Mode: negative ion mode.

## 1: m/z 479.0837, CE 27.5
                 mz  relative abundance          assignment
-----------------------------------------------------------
           479.0839                0.58 C21H19O13- (precursor)
           317.0305                0.11 C15H9O8- loss of C6H10O5
           316.0229                1.00         C15H8O8-•
           299.0930                0.04
           287.0202                0.30
           271.0253                0.54
           270.0175                0.09
           259.0251                0.10          C13H7O6-
           243.0301                0.05          C13H7O5-
           242.0226                0.08
           214.0274                0.11
           178.9986                0.07
           167.0348                0.03
           164.0121                0.03
           151.0038                0.08
           137.0245                0.03           C7H5O3-
           124.0166                0.05
            59.0138                0.06
Annotation: [M-H]- of Myricetin-3-O-galactoside (C21H20O13); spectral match. O=c1c(OC2OC(CO)C(O)C(O)C2O)c(-c2cc(O)c(O)c(O)c2)oc2cc(O)cc(O)c12 A positional isomer or stereoisomer could give the same spectrum. Belongs to Phenylpropanoids and polyketides / Flavonoids.

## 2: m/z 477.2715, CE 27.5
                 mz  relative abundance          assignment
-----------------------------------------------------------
           417.2494                0.47 C21H37O8- loss of C2H4O2
           179.0555                0.01
           161.0455                0.12           C6H9O5-
           125.0248                0.02
           119.0351                0.04           C4H7O4-
           113.0247                0.08           C5H5O3-
           111.0087                0.01
           101.0244                0.15           C4H5O3-
            95.0139                0.01
            89.0244                0.11           C3H5O3-
            85.0296                0.11           C4H5O2-
            83.0141                0.04           C4H3O2-
            73.0297                0.06           C3H5O2-
            71.0138                0.23           C3H3O2-
            61.9884                0.06
            60.0174                0.02
            59.0139                1.00           C2H3O2-
            55.0190                0.01
Annotation: The ion is C23H41O10-. Class: Prenol lipids.

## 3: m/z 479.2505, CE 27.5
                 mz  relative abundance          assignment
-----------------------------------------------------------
           479.2509                1.00 C22H39O11- (precursor)
           419.2302                0.33 C20H35O9- loss of C2H4O2
           417.2504                0.05 C21H37O8- loss of CH2O3
           317.1046                0.06
           289.1202                0.07
           273.1134                0.40
           257.1762                0.42         C14H25O4-
           255.1976                0.14         C15H27O3-
           239.1656                0.15         C14H23O3-
           135.0453                0.19           C8H7O2-
           123.0452                0.08           C7H7O2-
           113.0246                0.07           C5H5O3-
           109.0296                0.07           C6H5O2-
           101.0244                0.15           C4H5O3-
            89.0245                0.15           C3H5O3-
            85.0295                0.10           C4H5O2-
            71.0139                0.22           C3H3O2-
            59.0139                0.48           C2H3O2-
Annotation: The ion is C22H39O11-.

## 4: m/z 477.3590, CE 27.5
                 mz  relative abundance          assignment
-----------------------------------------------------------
           477.3589                0.48 C29H49O5- (precursor)
           459.3490                1.00 C29H47O4- loss of H2O
           444.3249                0.29        C28H44O4-•
           216.1170                0.06
           179.0715                0.31         C10H11O3-
           177.0556                0.05          C10H9O3-
           164.0484                0.25          C9H8O3-•
           163.0768                0.50         C10H11O2-
           161.0607                0.11          C10H9O2-
           151.0765                0.11          C9H11O2-
           150.0688                0.33         C9H10O2-•
           149.0613                0.19           C9H9O2-
           136.0536                0.43          C8H8O2-•
           135.0821                0.06           C9H11O-
           103.8726                0.05
            59.0139                0.12           C2H3O2-
            53.9021                0.05
Annotation: The ion is C29H49O5-. Class: Prenol lipids.

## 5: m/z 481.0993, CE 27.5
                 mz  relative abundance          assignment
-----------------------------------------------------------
           463.0896                0.15 C21H19O12- loss of H2O
           319.1178                0.07 C17H19O6- loss of C4H2O7
           299.0202                1.00
           273.0410                0.25          C14H9O6-
           271.0252                0.47
           243.0302                0.44          C13H7O5-
           227.0351                0.21          C13H7O4-
           215.0352                0.09          C12H7O4-
           203.0353                0.08          C11H7O4-
           199.0405                0.20          C12H7O3-
           185.0246                0.08
           175.0403                0.07          C10H7O3-
           161.0246                0.23           C9H5O3-
           151.0037                0.19
           125.0247                0.08           C6H5O3-
            85.0294                0.06           C4H5O2-
            83.0140                0.06           C4H3O2-
            59.0139                0.15           C2H3O2-
Annotation: Ion C21H21O13-, likely [M-H]- of C21H22O13; structure open.

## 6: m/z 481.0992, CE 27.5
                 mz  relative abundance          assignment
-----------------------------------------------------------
           481.0975                0.16 C21H21O13- (precursor)
           463.0892                0.20 C21H19O12- loss of H2O
           421.2087                0.13
           355.0684                0.10 C15H15O10- loss of C6H6O3
           345.0837                0.40 C14H17O10- loss of C7H4O3
           283.0254                0.10
           193.0144                0.34           C9H5O5-
           178.9988                0.13
           167.0354                0.11           C8H7O4-
           165.0195                0.21           C8H5O4-
           153.0198                0.14           C7H5O4-
           151.0038                0.14
           139.0402                1.00           C7H7O3-
           137.0247                0.10           C7H5O3-
           125.0244                0.46           C6H5O3-
            97.0294                0.17           C5H5O2-
            59.0139                0.20           C2H3O2-
            57.0345                0.11            C3H5O-
Annotation: Ion C21H21O13-, likely [M-H]- of C21H22O13; structure open.

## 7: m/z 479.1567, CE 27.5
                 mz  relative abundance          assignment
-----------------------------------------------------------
           479.1561                0.42 C23H27O11- (precursor)
           317.1035                0.54 C17H17O6- loss of C6H10O5
           301.0720                0.08 C16H13O6- loss of C7H14O5
           181.0509                0.28           C9H9O4-
           167.0352                1.00           C8H7O4-
           166.0275                0.17          C8H6O4-•
           165.0195                0.21           C8H5O4-
           152.0117                0.39          C7H4O4-•
           151.0039                0.23
           149.0610                0.21           C9H9O2-
           139.0401                0.15           C7H7O3-
           137.0244                0.12           C7H5O3-
           135.0453                0.14           C8H7O2-
           134.0375                0.25          C8H6O2-•
           124.0166                0.52          C6H4O3-•
           123.0089                0.10
           121.0293                0.08           C7H5O2-
            59.0139                0.22           C2H3O2-
Annotation: Ion C23H27O11-, likely [M-H]- of C23H28O11; structure open.

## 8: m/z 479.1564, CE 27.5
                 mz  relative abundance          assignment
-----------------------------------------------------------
           257.0822                1.00         C15H13O4-
           242.0589                0.67        C14H10O4-•
           215.0704                0.01
           191.0717                0.02
           173.0610                0.02
           151.0039                0.24
           136.0168                0.02
           125.0248                0.02
           123.0088                0.05
           108.0219                0.05
           107.0141                0.09
            87.0089                0.06           C3H3O3-
            81.0347                0.14            C5H5O-
            78.9592                0.02
            71.0142                0.02
            69.0346                0.02
            61.9885                0.04
            59.0139                0.90           C2H3O2-
Annotation: Tentative composition C23H27O11-.

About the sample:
Species named by the depositors: Cercis glabra
Acquired on: Q Exactive
Dataset: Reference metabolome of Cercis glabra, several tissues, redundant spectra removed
